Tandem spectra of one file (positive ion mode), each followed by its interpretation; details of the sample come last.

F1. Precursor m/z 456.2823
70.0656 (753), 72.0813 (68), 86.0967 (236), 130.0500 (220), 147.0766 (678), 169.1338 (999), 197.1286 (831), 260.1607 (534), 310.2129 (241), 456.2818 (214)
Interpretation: C21H38N5O6+; most likely C21H37N5O6 as [M+H]+. No structure assigned. Estimated probability 0.98. Retention time: 1.7 min.
Structure candidates for C21H37N5O6 [M+H]+, most likely first: 14% CC(C)CC(NC(=O)C(NC(=O)C1CCCN1)C(C)C)C(=O)NC(CCC(N)=O)C(=O)O (in silico); 7% CCC(C)C(NC(=O)C(NC(=O)C1CCCN1)C(C)C)C(=O)NC(CCC(N)=O)C(=O)O (in silico); 79% other

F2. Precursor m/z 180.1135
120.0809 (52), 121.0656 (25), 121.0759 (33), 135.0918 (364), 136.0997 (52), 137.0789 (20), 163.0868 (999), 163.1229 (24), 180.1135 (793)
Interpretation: Composition C9H14N3O+; not identified further. Estimated probability 0.99. Retention time: 1.7 min.

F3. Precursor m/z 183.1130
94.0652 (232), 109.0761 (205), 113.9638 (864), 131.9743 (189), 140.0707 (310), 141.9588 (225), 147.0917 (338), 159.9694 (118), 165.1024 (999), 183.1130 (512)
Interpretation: Composition C9H15N2O2+; not identified further. Possibly formed in the source. Estimated probability 0.98. Retention time: 1.7 min.

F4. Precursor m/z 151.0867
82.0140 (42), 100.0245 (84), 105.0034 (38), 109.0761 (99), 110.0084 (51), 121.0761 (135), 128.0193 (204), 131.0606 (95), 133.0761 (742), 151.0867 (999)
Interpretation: Peaks explained: 133.0761 C8H9N2+, 121.0761 C7H9N2+, 109.0761 C6H9N2+. Composition C8H11N2O+; not identified further. Estimated probability 0.99. Retention time: 1.7 min.
Structure candidates, most likely first: 11% Cc1nccnc1C=CCO as [M+H]+ (in silico); 7% 2-[5-(2-hydroxyethyl)pyrazin-2-yl]ethanol, OCCc1cnc(CCO)cn1 as [M+H-H2O]+; 4% 3-(4-methylpyrimidin-2-yl)prop-2-en-1-ol, Cc1ccnc(C=CCO)n1 as [M+H]+; 78% other

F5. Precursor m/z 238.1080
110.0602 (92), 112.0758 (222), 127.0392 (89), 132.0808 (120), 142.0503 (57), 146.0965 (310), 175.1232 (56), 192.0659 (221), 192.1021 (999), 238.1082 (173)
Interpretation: Level 3: C12H15NO4 | [M+H]+ | c1(CC(NC(C)C(=O)O)C(=O)O)ccccc1 or isomer. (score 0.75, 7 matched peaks). Retention time: 1.8 min.

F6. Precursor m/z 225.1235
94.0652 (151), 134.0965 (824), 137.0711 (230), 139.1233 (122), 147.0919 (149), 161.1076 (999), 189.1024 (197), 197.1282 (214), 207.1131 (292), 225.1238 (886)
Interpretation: Composition C11H17N2O3+; not identified further. Estimated probability 0.97. Retention time: 1.8 min.

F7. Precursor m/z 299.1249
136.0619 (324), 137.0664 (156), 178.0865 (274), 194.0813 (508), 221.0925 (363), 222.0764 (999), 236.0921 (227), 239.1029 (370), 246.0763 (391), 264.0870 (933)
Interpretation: Peaks explained: 264.0870 C13H14NO5+, 222.0764 C11H12NO4+, 194.0813 C10H12NO3+. Composition C13H19N2O6+; not identified further. Estimated probability 0.94. Retention time: 1.8 min.

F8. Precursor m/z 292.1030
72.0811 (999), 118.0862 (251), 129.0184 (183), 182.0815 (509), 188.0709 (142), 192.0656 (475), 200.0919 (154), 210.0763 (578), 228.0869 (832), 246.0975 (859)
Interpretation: Composition C11H18NO8+; not identified further. Likely class: Carboxylic acids and derivatives. Estimated probability 1.00. Retention time: 1.8 min.

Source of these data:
Acquired on: Q Exactive
Sample metadata: method: reverse phase C18, positive ESI, Q Exactive; material: Fries; extract: methanol-water 1:1
Study: Burger ingredients common human diet
Tags: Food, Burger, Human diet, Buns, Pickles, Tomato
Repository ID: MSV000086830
